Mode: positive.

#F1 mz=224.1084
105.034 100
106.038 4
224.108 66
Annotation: Ion formula C15H14NO+; adduct and structure open. RT 282 s.
Peak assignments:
  105.034 C7H5O+
  224.108 C15H14NO+ (precursor)

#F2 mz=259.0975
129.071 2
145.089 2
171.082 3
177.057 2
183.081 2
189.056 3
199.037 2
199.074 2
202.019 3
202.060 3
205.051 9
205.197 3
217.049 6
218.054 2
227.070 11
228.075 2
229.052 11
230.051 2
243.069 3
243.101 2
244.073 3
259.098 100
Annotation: Ion formula C15H15O4+; adduct and structure open. RT 283 s.
Peak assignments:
  129.071 C10H9+
  171.082 C12H11O+ loss of C3H4O3
  177.057 C10H9O3+ loss of C5H6O
  183.081 C13H11O+ loss of C2H4O3
  189.056 C11H9O3+ loss of C4H6O
  205.051 C11H9O4+ loss of C4H6
  217.049 C12H9O4+ loss of C3H6
  227.070 C14H11O3+ loss of CH4O
  229.052 C13H9O4+ loss of C2H6
  243.069 C14H11O4+ loss of CH4
  259.098 C15H15O4+ (precursor)

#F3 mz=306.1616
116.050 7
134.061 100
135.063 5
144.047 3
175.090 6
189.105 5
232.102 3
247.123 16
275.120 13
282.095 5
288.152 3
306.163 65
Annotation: C19H20N3O+; most likely C19H19N3O as [M+H]+. No structure assigned. RT 288 s.
Peak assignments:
  116.050 C8H6N+
  134.061 C8H8NO+
  247.123 C17H15N2+ loss of C2H5NO
  275.120 C18H15N2O+ loss of CH5N
  306.163 C19H20N3O+ (precursor)

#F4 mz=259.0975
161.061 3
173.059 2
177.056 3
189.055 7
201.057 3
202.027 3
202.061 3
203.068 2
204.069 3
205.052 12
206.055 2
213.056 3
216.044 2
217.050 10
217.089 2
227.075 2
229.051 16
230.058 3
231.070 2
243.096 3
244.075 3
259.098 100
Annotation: Ion formula C15H15O4+; adduct and structure open. RT 289 s.
Peak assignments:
  161.061 C10H9O2+ loss of C5H6O2
  173.059 C11H9O2+ loss of C4H6O2
  177.056 C10H9O3+ loss of C5H6O
  189.055 C11H9O3+ loss of C4H6O
  201.057 C12H9O3+ loss of C3H6O
  205.052 C11H9O4+ loss of C4H6
  213.056 C13H9O3+ loss of C2H6O
  217.050 C12H9O4+ loss of C3H6
  217.089 C13H13O3+ loss of C2H2O
  229.051 C13H9O4+ loss of C2H6
  259.098 C15H15O4+ (precursor)

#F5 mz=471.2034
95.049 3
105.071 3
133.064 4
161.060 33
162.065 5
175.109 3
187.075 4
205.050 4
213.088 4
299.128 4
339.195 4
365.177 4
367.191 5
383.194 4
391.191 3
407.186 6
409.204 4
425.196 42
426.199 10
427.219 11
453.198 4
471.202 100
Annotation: Level 3: C26H30O8 | [M+H]+ | Limonin or isomer | CC1(C)OC2CC(=O)OCC23C1CC(=O)C1(C)C3CCC2(C)C(c3ccoc3)OC(=O)C3OC321. Belongs to Prenol lipids. RT 289 s.
Peak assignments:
  95.049 C6H7O+
  105.071 C8H9+
  133.064 C9H9O+
  161.060 C10H9O2+
  187.075 C12H11O2+
  205.050 C11H9O4+
  339.195 C22H27O3+
  365.177 C23H25O4+
  367.191 C23H27O4+
  391.191 C25H27O4+ loss of CH4O4
  407.186 C25H27O5+ loss of CH2O2 + H2O
  409.204 C25H29O5+ loss of CH2O3
  425.196 C25H29O6+ loss of CH2O2
  471.202 C26H31O8+ (precursor)

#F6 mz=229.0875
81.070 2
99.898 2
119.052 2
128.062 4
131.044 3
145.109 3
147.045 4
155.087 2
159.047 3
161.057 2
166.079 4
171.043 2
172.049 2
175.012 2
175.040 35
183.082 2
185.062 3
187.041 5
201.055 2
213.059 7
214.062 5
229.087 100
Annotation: Ion formula C14H13O3+; adduct and structure open. Class: Coumarins and derivatives. RT 290 s.
Peak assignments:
  81.070 C6H9+
  147.045 C9H7O2+ loss of C5H6O
  155.087 C12H11+ loss of C2H2O3
  175.040 C10H7O3+ loss of C4H6
  183.082 C13H11O+ loss of CH2O2
  185.062 C12H9O2+ loss of C2H4O
  187.041 C11H7O3+ loss of C3H6
  201.055 C12H9O3+ loss of C2H4
  229.087 C14H13O3+ (precursor)
Possible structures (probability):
  Marmesin, CC(C)(O)C1Cc2cc3ccc(=O)oc3cc2O1 as [M+H-H2O]+ (0.10)
  angenomalin, C=C(C)C1Cc2c(ccc3ccc(=O)oc23)O1 as [M+H]+ (0.10)
  2-prop-1-en-2-yl-2,3-dihydrofuro[2,3-g]chromen-6-one, C=C(C)C1Cc2cc3oc(=O)ccc3cc2O1 as [M+H]+ (0.07)
  none of these (0.73)

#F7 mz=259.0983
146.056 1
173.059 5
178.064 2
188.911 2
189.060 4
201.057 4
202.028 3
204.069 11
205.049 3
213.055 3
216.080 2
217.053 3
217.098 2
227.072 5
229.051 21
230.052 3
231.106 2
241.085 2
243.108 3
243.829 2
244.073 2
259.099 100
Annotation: Ion formula C15H15O4+; adduct and structure open. Class: Coumarins and derivatives. RT 291 s.
Peak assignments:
  201.057 C12H9O3+ loss of C3H6O
  205.049 C11H9O4+ loss of C4H6
  213.055 C13H9O3+ loss of C2H6O
  227.072 C14H11O3+ loss of CH4O
  229.051 C13H9O4+ loss of C2H6
  259.099 C15H15O4+ (precursor)
Possible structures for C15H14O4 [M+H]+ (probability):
  5-Methoxyseselin, COc1cc2c(c3oc(=O)ccc13)C=CC(C)(C)O2 (0.07)
  Xanthoxyletin, COc1c2c(cc3oc(=O)ccc13)OC(C)(C)C=C2 (0.04)
  none of these (0.89)

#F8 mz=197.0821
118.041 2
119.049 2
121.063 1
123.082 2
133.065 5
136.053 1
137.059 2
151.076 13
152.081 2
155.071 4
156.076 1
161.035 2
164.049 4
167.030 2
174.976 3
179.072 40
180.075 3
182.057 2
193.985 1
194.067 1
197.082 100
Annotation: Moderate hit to Xanthoxylin, O(C)c1cc(OC)cc(O)c1C(C)=O; C10H12O4 as [M+H]+. The formula is firmer than the structure. Class: Organooxygen compounds. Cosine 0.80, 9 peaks. RT 295 s.
Peak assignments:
  119.049 C8H7O+ loss of C2H6O3
  123.082 C8H11O+ loss of C2H2O3
  133.065 C9H9O+ loss of CH2O2 + H2O
  151.076 C9H11O2+ loss of CH2O2
  155.071 C8H11O3+ loss of C2H2O
  179.072 C10H11O3+ loss of H2O
  197.082 C10H13O4+ (precursor)

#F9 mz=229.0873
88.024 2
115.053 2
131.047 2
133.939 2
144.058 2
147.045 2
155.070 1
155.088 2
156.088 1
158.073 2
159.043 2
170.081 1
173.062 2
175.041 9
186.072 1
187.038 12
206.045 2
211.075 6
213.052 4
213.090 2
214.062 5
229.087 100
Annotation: Ion formula C14H13O3+; adduct and structure open. RT 319 s.
Peak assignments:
  147.045 C9H7O2+ loss of C5H6O
  175.041 C10H7O3+ loss of C4H6
  187.038 C11H7O3+ loss of C3H6
  211.075 C14H11O2+ loss of H2O
  229.087 C14H13O3+ (precursor)

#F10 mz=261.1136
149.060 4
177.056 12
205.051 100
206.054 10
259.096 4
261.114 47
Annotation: C15H17O4+; most likely C15H16O4 as [M+H]+. No structure assigned. Class: Coumarins and derivatives. RT 321 s.
Peak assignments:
  177.056 C10H9O3+ loss of C5H8O
  205.051 C11H9O4+ loss of C4H8
  261.114 C15H17O4+ (precursor)

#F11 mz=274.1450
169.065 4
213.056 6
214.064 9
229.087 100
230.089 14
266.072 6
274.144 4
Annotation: Ion formula C16H20NO3+; adduct and structure open. RT 326 s.
Peak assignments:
  229.087 C14H13O3+ loss of C2H7N
  274.144 C16H20NO3+ (precursor)

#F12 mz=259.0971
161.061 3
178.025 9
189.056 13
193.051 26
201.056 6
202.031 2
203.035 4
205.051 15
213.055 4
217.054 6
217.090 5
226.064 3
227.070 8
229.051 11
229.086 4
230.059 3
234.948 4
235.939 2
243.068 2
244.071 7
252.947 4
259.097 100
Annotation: Ion formula C15H15O4+; adduct and structure open. RT 332 s.
Peak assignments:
  161.061 C10H9O2+ loss of C5H6O2
  189.056 C11H9O3+ loss of C4H6O
  193.051 C10H9O4+ loss of C5H6
  201.056 C12H9O3+ loss of C3H6O
  203.035 C11H7O4+ loss of C4H8
  205.051 C11H9O4+ loss of C4H6
  213.055 C13H9O3+ loss of C2H6O
  227.070 C14H11O3+ loss of CH4O
  229.051 C13H9O4+ loss of C2H6
  229.086 C14H13O3+ loss of CH2O
  243.068 C14H11O4+ loss of CH4
  259.097 C15H15O4+ (precursor)

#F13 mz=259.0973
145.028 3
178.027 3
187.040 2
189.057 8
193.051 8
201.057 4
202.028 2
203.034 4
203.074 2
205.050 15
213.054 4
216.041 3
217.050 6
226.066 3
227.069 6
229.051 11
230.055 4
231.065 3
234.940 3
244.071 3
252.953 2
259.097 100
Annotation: Ion formula C15H15O4+; adduct and structure open. RT 333 s.
Peak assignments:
  145.028 C9H5O2+
  187.040 C11H7O3+ loss of C4H8O
  189.057 C11H9O3+ loss of C4H6O
  193.051 C10H9O4+ loss of C5H6
  201.057 C12H9O3+ loss of C3H6O
  203.034 C11H7O4+ loss of C4H8
  205.050 C11H9O4+ loss of C4H6
  217.050 C12H9O4+ loss of C3H6
  229.051 C13H9O4+ loss of C2H6
  231.065 C13H11O4+ loss of C2H4
  259.097 C15H15O4+ (precursor)

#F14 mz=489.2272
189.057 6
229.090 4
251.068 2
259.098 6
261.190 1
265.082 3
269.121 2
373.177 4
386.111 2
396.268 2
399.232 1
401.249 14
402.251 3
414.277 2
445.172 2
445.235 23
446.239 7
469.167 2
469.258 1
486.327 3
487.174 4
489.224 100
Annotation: C28H34NaO6+; most likely C28H34O6 as [M+Na]+. No structure assigned. RT 338 s.
Peak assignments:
  189.057 C11H9O3+
  251.068 C14H12NaO3+
  269.121 C17H17O3+
  373.177 C23H26NaO3+
  445.235 C27H34NaO4+ loss of CO2
  489.224 C28H34NaO6+ (precursor)

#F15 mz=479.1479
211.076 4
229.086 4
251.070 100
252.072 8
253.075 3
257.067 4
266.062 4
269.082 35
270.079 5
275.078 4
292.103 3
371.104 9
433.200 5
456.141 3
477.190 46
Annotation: Ion formula C28H24NaO6+; adduct and structure open. RT 345 s.
Peak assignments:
  211.076 C14H11O2+
  269.082 C16H13O4+
  371.104 C25H16NaO2+

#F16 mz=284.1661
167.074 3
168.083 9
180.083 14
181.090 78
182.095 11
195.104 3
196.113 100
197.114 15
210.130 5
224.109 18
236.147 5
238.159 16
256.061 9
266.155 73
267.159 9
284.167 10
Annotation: C18H22NO2+; most likely C18H21NO2 as [M+H]+. No structure assigned. RT 352 s.
Peak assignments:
  168.083 C12H10N+
  180.083 C13H10N+
  196.113 C14H14N+ loss of C4H8O2
  210.130 C15H16N+ loss of C3H6O2
  224.109 C15H14NO+ loss of C3H8O
  236.147 C17H18N+ loss of CH4O2
  238.159 C17H20N+ loss of CH2O2
  266.155 C18H20NO+ loss of H2O
  284.167 C18H22NO2+ (precursor)

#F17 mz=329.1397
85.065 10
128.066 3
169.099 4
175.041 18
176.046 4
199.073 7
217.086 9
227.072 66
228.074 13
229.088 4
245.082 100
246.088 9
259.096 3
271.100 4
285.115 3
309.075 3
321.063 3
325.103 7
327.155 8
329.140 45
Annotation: Ion formula C19H21O5+; adduct and structure open. Class: Coumarins and derivatives. RT 353 s.
Peak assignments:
  85.065 C5H9O+
  175.041 C10H7O3+
  217.086 C13H13O3+
  227.072 C14H11O3+
  229.088 C14H13O3+
  245.082 C14H13O4+ loss of C5H8O
  329.140 C19H21O5+ (precursor)
Possible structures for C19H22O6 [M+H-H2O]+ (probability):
  CC(C)CC(=O)OC1C(O)c2c(ccc3ccc(=O)oc23)OC1(C)C (0.13)
  none of these (0.87)

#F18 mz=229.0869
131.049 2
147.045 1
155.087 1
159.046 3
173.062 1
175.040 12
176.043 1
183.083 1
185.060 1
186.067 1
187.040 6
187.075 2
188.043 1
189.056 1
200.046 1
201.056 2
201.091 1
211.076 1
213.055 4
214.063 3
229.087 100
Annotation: Ion formula C14H13O3+; adduct and structure open. Class: Coumarins and derivatives. RT 358 s.
Peak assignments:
  131.049 C9H7O+ loss of C5H6O2
  147.045 C9H7O2+ loss of C5H6O
  155.087 C12H11+ loss of C2H2O3
  159.046 C10H7O2+ loss of C4H6O
  173.062 C11H9O2+ loss of C3H4O
  175.040 C10H7O3+ loss of C4H6
  183.083 C13H11O+ loss of CH2O2
  185.060 C12H9O2+ loss of C2H4O
  187.040 C11H7O3+ loss of C3H6
  187.075 C12H11O2+ loss of C2H2O
  189.056 C11H9O3+ loss of C3H4
  201.056 C12H9O3+ loss of C2H4
  201.091 C13H13O2+ loss of CO
  211.076 C14H11O2+ loss of H2O
  213.055 C13H9O3+ loss of CH4
  229.087 C14H13O3+ (precursor)

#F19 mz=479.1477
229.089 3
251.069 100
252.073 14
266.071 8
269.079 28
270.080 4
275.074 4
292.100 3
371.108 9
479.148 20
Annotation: Ion formula C28H24NaO6+; adduct and structure open. Class: Coumarins and derivatives. RT 359 s.
Peak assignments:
  251.069 C14H12NaO3+
  269.079 C14H14NaO4+
  479.148 C28H24NaO6+ (precursor)

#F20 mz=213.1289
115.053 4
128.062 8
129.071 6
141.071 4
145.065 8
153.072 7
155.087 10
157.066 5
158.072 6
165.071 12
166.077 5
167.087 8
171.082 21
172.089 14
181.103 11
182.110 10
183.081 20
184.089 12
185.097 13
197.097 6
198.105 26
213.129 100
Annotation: Ion formula C15H17O+; adduct and structure open. RT 362 s.
Peak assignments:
  129.071 C10H9+ loss of C5H8O
  141.071 C11H9+ loss of C4H8O
  145.065 C10H9O+ loss of C5H8
  155.087 C12H11+ loss of C3H6O
  157.066 C11H9O+ loss of C4H8
  165.071 C13H9+ loss of C2H8O
  167.087 C13H11+ loss of C2H6O
  171.082 C12H11O+ loss of C3H6
  181.103 C14H13+ loss of CH4O
  183.081 C13H11O+ loss of C2H6
  185.097 C13H13O+ loss of C2H4
  197.097 C14H13O+ loss of CH4
  213.129 C15H17O+ (precursor)

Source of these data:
Organism or sample type: Citrus sinensis
Instrument: maXis 4G
Preparation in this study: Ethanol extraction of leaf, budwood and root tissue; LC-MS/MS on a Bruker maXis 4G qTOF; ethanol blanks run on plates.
Health: Survivor
Extract: ethanol
Genotype: rootstock Sour Orange
Strain: Parson Brown scion
Disease rating: 1.5
Setting: orchard grove
Material: Roots
Dataset: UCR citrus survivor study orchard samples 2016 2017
